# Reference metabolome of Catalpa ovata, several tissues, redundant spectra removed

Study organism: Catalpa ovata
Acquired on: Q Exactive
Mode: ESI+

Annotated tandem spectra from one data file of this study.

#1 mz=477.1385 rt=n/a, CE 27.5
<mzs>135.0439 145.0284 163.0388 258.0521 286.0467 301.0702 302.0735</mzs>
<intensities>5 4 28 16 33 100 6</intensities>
<ann>"C8H7O2+" "" "C9H7O3+" "C14H10O5+•" "C15H10O6+•" "C16H13O6+" ""</ann>
Ion C23H25O11+, likely [M+H]+ of C23H24O11; structure open. Class: Flavonoids.

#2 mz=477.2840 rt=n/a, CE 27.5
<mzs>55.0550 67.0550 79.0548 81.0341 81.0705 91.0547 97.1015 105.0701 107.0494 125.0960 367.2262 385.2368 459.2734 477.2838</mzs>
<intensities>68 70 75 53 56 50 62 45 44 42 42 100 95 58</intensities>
<ann>"C4H7+" "C5H7+" "C6H7+" "C5H5O+" "C6H9+" "C7H7+" "C7H13+" "C8H9+" "C7H7O+" "C8H13O+" "C24H31O3+" "C24H33O4+ (loss of C3H8O3)" "C27H39O6+ (loss of H2O)" "C27H41O7+ (precursor)"</ann>
Composition C27H41O7+; not identified further.

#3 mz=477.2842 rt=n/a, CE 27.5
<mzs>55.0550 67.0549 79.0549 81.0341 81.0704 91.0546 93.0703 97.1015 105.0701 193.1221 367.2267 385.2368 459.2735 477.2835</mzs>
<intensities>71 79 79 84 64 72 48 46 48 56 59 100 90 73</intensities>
<ann>"C4H7+" "C5H7+" "C6H7+" "C5H5O+" "C6H9+" "C7H7+" "C7H9+" "C7H13+" "C8H9+" "C12H17O2+" "C24H31O3+" "C24H33O4+ (loss of C3H8O3)" "C27H39O6+ (loss of H2O)" "C27H41O7+ (precursor)"</ann>
Composition C27H41O7+; not identified further.

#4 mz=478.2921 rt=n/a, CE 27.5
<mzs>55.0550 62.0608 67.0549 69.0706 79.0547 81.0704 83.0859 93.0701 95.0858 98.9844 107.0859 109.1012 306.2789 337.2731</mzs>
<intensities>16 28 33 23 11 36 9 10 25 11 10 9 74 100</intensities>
<ann>"C4H7+" "C2H8NO+" "C5H7+" "C5H9+" "C6H7+" "C6H9+" "C6H11+" "C7H9+" "C7H11+" "H4O4P+" "C8H11+" "C8H13+" "C20H36NO+" "C21H37O3+"</ann>
Level 3: LPE 18:2 | C23H44NO7P | [M+H]+. Double-bond position and branching are not determined.

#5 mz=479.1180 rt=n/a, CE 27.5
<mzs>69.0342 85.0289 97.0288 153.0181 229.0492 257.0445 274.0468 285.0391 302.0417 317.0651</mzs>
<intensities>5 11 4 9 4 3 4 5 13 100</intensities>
<ann>"C4H5O+" "C4H5O2+" "C5H5O2+" "C7H5O4+" "C13H9O4+" "C14H9O5+" "" "C15H9O6+" "C15H10O7+•" "C16H13O7+"</ann>
Neutral formula C22H22O12 ([M+H]+); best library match Isorhamnetin-3-O-glucoside, SMILES COc1cc(-c2oc3cc(O)cc(O)c3c(=O)c2OC2OC(CO)C(O)C(O)C2O)ccc1O. Stereochemistry is not determined. Class: Phenylpropanoids and polyketides > Flavonoids.

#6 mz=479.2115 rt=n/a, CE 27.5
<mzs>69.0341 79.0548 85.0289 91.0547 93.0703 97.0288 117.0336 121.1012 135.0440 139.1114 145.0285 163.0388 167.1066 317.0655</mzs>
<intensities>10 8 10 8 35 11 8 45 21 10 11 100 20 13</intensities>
<ann>"C4H5O+" "C6H7+" "C4H5O2+" "C7H7+" "C7H9+" "C5H5O2+" "C8H5O+" "C9H13+" "C8H7O2+" "C9H15O+" "C9H5O2+" "C9H7O3+" "C10H15O2+" ""</ann>
Ion C21H35O12+, likely [M+H]+ of C21H34O12; structure open.
Candidates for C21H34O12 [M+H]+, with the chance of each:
21% CC1=CC(O)CC(C)CCOC2OC(COC3OCC(O)(COC1=O)C3O)C(O)C(O)C2O
79% other

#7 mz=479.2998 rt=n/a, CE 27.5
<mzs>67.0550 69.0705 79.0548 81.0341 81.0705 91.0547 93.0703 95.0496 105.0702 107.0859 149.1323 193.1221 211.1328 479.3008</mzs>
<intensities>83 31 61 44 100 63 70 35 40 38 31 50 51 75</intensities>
<ann>"C5H7+" "C5H9+" "C6H7+" "C5H5O+" "C6H9+" "C7H7+" "C7H9+" "C6H7O+" "C8H9+" "C8H11+" "C11H17+" "C12H17O2+" "C12H19O3+" "C27H43O7+ (precursor)"</ann>
Composition C27H43O7+; not identified further.

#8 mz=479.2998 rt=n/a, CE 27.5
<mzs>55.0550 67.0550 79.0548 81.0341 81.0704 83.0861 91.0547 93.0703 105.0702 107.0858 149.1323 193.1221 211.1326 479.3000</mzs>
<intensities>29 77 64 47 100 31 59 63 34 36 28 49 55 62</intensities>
<ann>"C4H7+" "C5H7+" "C6H7+" "C5H5O+" "C6H9+" "C6H11+" "C7H7+" "C7H9+" "C8H9+" "C8H11+" "C11H17+" "C12H17O2+" "C12H19O3+" "C27H43O7+ (precursor)"</ann>
Composition C27H43O7+; not identified further.

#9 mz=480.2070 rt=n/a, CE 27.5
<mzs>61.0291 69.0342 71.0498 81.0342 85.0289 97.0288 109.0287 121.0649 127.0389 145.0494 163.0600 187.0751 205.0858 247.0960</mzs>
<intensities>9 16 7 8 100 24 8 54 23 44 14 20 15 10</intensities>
<ann>"C2H5O2+" "C4H5O+" "C4H7O+" "C5H5O+" "C4H5O2+" "C5H5O2+" "C6H5O2+" "C8H9O+" "C6H7O3+" "C6H9O4+" "C6H11O5+" "C12H11O2+" "C12H13O3+" "C14H15O4+"</ann>
Ion C20H34NO12+, likely [M+NH4]+ of C20H30O12; structure open.

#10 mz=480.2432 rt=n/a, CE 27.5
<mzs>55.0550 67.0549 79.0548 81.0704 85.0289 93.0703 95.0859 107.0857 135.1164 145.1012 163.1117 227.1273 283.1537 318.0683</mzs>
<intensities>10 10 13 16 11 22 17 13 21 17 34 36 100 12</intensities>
<ann>"C4H7+" "C5H7+" "C6H7+" "C6H9+" "C4H5O2+" "C7H9+" "C7H11+" "C8H11+" "C10H15+" "C11H13+" "C11H15O+" "C12H19O4+" "C15H23O5+" ""</ann>
Ion C21H38NO11+, likely [M+NH4]+ of C21H34O11; structure open.

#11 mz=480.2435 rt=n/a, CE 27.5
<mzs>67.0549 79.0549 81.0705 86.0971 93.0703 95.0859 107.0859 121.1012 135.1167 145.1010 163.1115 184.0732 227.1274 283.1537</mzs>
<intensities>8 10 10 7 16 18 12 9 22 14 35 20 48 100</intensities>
<ann>"C5H7+" "C6H7+" "C6H9+" "" "C7H9+" "C7H11+" "C8H11+" "C9H13+" "C10H15+" "C11H13+" "C11H15O+" "C9H12O4+•" "C12H19O4+" "C15H23O5+"</ann>
Ion C21H38NO11+, likely [M+NH4]+ of C21H34O11; structure open.

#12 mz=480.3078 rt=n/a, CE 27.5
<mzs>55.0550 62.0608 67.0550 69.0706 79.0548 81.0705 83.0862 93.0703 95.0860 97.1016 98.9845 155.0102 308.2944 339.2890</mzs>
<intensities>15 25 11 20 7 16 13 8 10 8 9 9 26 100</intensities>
<ann>"C4H7+" "C2H8NO+" "C5H7+" "C5H9+" "C6H7+" "C6H9+" "C6H11+" "C7H9+" "C7H11+" "C7H13+" "H4O4P+" "C3H8O5P+" "C20H38NO+" "C21H39O3+"</ann>
Level 3: LPE 18:1 | C23H46NO7P | [M+H]+. The chain is known only by its carbons and double bonds.

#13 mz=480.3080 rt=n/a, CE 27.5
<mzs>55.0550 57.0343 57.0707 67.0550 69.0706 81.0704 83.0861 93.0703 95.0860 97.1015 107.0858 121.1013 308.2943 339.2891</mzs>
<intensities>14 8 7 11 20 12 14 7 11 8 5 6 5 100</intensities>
<ann>"C4H7+" "C3H5O+" "C4H9+" "C5H7+" "C5H9+" "C6H9+" "C6H11+" "C7H9+" "C7H11+" "C7H13+" "C8H11+" "C9H13+" "C20H38NO+" "C21H39O3+"</ann>
LPE 18:1, C23H46NO7P, [M+H]+; lysophosphatidylethanolamine by its class-specific fragments.

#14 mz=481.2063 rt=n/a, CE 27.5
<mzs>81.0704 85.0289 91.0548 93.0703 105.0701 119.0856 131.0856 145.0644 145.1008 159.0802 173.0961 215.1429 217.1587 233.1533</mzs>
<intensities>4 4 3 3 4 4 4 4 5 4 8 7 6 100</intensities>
<ann>"C6H9+" "C4H5O2+" "" "" "C8H9+" "" "C10H11+" "" "C11H13+" "C11H11O+" "C12H13O+" "C15H19O+" "C15H21O+" "C15H21O2+"</ann>
Composition C24H33O10+; not identified further. Class: Prenol lipids.

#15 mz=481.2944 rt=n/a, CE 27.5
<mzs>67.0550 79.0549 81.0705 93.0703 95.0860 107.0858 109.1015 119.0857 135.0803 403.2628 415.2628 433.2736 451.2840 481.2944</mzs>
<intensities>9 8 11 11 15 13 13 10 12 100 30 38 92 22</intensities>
<ann>"C5H7+" "C6H7+" "C6H9+" "C7H9+" "C7H11+" "C8H11+" "C8H13+" "C9H11+" "C9H11O+" "C28H35O2+ (loss of C2H6O3)" "C29H35O2+ (loss of CH6O3)" "C29H37O3+ (loss of CH4O2)" "C29H39O4+ (loss of CH2O)" "C30H41O5+ (precursor)"</ann>
Precursor ion composition C30H41O5+; no structure assigned.

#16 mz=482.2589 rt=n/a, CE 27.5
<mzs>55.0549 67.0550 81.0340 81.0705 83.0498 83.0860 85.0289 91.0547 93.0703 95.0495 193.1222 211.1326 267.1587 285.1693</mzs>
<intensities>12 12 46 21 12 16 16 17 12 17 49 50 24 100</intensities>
<ann>"C4H7+" "C5H7+" "C5H5O+" "C6H9+" "C5H7O+" "C6H11+" "C4H5O2+" "C7H7+" "C7H9+" "C6H7O+" "C12H17O2+" "C12H19O3+" "" "C15H25O5+"</ann>
Ion C21H40NO11+, likely [M+NH4]+ of C21H36O11; structure open.

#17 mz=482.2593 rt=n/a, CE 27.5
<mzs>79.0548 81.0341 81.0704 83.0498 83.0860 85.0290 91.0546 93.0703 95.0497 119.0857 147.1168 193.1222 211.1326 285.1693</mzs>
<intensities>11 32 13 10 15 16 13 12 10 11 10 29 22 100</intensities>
<ann>"C6H7+" "C5H5O+" "C6H9+" "C5H7O+" "C6H11+" "C4H5O2+" "C7H7+" "C7H9+" "C6H7O+" "C9H11+" "C11H15+" "C12H17O2+" "C12H19O3+" "C15H25O5+"</ann>
Ion C21H40NO11+, likely [M+NH4]+ of C21H36O11; structure open.

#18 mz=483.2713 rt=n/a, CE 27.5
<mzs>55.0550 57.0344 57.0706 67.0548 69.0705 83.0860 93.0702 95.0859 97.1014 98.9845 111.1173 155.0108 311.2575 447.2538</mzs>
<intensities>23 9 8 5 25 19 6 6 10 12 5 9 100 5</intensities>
<ann>"C4H7+" "C3H5O+" "C4H9+" "C5H7+" "C5H9+" "C6H11+" "C7H9+" "C7H11+" "C7H13+" "H4O4P+" "C8H15+" "C3H8O5P+" "C19H35O3+" ""</ann>
Ion C22H44O9P+, likely [M+H]+ of C22H43O9P; structure open. Class: Glycerophospholipids.

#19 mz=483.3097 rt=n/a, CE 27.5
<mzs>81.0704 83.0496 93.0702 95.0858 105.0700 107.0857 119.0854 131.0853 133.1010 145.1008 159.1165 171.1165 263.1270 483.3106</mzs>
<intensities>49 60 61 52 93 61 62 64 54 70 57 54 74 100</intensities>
<ann>"C6H9+" "C5H7O+" "C7H9+" "C7H11+" "C8H9+" "C8H11+" "C9H11+" "C10H11+" "C10H13+" "C11H13+" "C12H15+" "C13H15+" "C15H19O4+" "C30H43O5+ (precursor)"</ann>
Composition C30H43O5+; not identified further.

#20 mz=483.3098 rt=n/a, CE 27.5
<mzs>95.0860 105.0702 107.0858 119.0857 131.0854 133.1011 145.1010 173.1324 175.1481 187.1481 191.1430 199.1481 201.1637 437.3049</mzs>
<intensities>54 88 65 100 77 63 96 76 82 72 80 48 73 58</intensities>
<ann>"C7H11+" "C8H9+" "C8H11+" "C9H11+" "C10H11+" "C10H13+" "C11H13+" "C13H17+" "C13H19+" "C14H19+" "C13H19O+" "C15H19+" "C15H21+" "C29H41O3+ (loss of CH2O2)"</ann>
Composition C30H43O5+; not identified further.

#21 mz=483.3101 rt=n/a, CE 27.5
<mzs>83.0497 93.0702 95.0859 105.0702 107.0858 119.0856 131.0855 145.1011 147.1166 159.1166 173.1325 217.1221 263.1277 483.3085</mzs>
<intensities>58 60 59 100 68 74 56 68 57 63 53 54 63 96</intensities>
<ann>"C5H7O+" "C7H9+" "C7H11+" "C8H9+" "C8H11+" "C9H11+" "C10H11+" "C11H13+" "C11H15+" "C12H15+" "C13H17+" "" "" "C30H43O5+ (precursor)"</ann>
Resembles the [M+H-H2O]+ spectrum of Alisol F 24-acetate (CC(=O)OC(C1CC(C)C2=C3CC(O)C4C5(C)CCC(=O)C(C)(C)C5CCC4(C)C3(C)CC2O1)C(C)(C)O, m/z 513.3575); the precursor differs by -C2H6. That gives C30H43O5+. The scaffold is a hypothesis.

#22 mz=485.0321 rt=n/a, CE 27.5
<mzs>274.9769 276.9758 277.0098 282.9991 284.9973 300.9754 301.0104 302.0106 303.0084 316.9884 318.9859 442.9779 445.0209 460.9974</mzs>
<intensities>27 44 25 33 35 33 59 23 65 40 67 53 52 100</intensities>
No confident match or formula.

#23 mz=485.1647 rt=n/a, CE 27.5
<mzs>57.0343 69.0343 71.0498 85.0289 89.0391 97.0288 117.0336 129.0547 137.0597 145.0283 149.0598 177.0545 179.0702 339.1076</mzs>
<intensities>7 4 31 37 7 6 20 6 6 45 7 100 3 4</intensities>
<ann>"C3H5O+" "" "C4H7O+" "C4H5O2+" "C7H5+" "C5H5O2+" "C8H5O+" "C6H9O3+" "C8H9O2+" "C9H5O2+" "C9H9O2+" "C10H9O3+" "" ""</ann>
Composition C22H29O12+; not identified further.

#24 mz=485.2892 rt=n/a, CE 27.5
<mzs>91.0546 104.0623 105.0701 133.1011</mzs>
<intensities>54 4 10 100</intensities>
<ann>"C7H7+" "" "C8H9+" "C10H13+"</ann>
Level 3: C29H40O6 | [M+H]+ | CCCc1ccc(C2OC(C(O)CO)C3OC(c4ccc(CCC)cc4)OC(CCC)C3O2)cc1 or isomer. Class: Benzene and substituted derivatives.

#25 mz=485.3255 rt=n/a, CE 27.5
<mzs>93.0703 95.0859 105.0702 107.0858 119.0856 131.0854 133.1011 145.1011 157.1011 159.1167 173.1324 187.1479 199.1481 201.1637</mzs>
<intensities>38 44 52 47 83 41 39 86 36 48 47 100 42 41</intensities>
<ann>"C7H9+" "C7H11+" "C8H9+" "C8H11+" "C9H11+" "C10H11+" "C10H13+" "C11H13+" "C12H13+" "C12H15+" "C13H17+" "C14H19+" "C15H19+" "C15H21+"</ann>
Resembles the [M+H-H2O]+ spectrum of Asiatic Acid (CC1CCC2(C(=O)O)CCC3(C)C(=CCC4C5(C)CC(O)C(O)C(C)(CO)C5CCC43C)C2C1C, m/z 471.3469); the precursor differs by +O -H2. Ion formula C30H45O5+. Most simply CH2 oxidized to a carbonyl, position undetermined. The formula is firmer than the structure.

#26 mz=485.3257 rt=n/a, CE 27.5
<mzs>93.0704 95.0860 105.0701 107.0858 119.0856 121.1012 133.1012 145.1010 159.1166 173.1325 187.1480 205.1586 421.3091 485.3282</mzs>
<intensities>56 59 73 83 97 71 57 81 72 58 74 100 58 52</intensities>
<ann>"C7H9+" "C7H11+" "C8H9+" "C8H11+" "C9H11+" "C9H13+" "C10H13+" "C11H13+" "C12H15+" "C13H17+" "C14H19+" "C14H21O+" "C29H41O2+ (loss of CH2O2 + H2O)" "C30H45O5+ (precursor)"</ann>
Level 3: related to the [M+H-H2O]+ ion of Asiatic Acid, CC1CCC2(C(=O)O)CCC3(C)C(=CCC4C5(C)CC(O)C(O)C(C)(CO)C5CCC43C)C2C1C, with +O -H2 (+13.9793 Da). That gives C30H45O5+. Probably CH2 oxidized to a carbonyl; the site is not known. The link is tentative.

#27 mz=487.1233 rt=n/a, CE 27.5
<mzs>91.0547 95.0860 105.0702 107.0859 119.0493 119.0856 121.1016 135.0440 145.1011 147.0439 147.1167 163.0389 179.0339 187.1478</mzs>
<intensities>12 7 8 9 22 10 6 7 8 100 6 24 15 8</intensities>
<ann>"C7H7+" "C7H11+" "C8H9+" "C8H11+" "C8H7O+" "C9H11+" "C9H13+" "C8H7O2+" "C11H13+" "C9H7O2+" "C11H15+" "C9H7O3+" "C9H7O4+" ""</ann>
Ion formula probably C24H23O11+.

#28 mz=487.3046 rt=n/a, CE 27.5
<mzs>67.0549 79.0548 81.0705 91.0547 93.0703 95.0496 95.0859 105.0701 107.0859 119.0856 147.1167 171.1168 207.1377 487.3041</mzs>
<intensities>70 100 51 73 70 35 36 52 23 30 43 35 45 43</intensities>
<ann>"C5H7+" "C6H7+" "C6H9+" "C7H7+" "C7H9+" "C6H7O+" "C7H11+" "C8H9+" "C8H11+" "C9H11+" "C11H15+" "C13H15+" "C13H19O2+" "C29H43O6+ (precursor)"</ann>
Composition C29H43O6+; not identified further.

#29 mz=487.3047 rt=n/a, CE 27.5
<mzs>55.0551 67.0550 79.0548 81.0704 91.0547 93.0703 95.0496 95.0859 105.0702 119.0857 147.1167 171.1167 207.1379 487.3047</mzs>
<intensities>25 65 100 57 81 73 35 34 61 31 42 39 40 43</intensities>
<ann>"C4H7+" "C5H7+" "C6H7+" "C6H9+" "C7H7+" "C7H9+" "C6H7O+" "C7H11+" "C8H9+" "C9H11+" "C11H15+" "C13H15+" "C13H19O2+" "C29H43O6+ (precursor)"</ann>
Composition C29H43O6+; not identified further.

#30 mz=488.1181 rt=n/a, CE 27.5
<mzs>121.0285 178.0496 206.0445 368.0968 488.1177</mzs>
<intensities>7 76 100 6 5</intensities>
<ann>"C7H5O2+" "C9H8NO3+" "C10H8NO4+" "C16H18NO9+" "C23H22NO11+ (precursor)"</ann>
Level 4: C23H22NO11+.
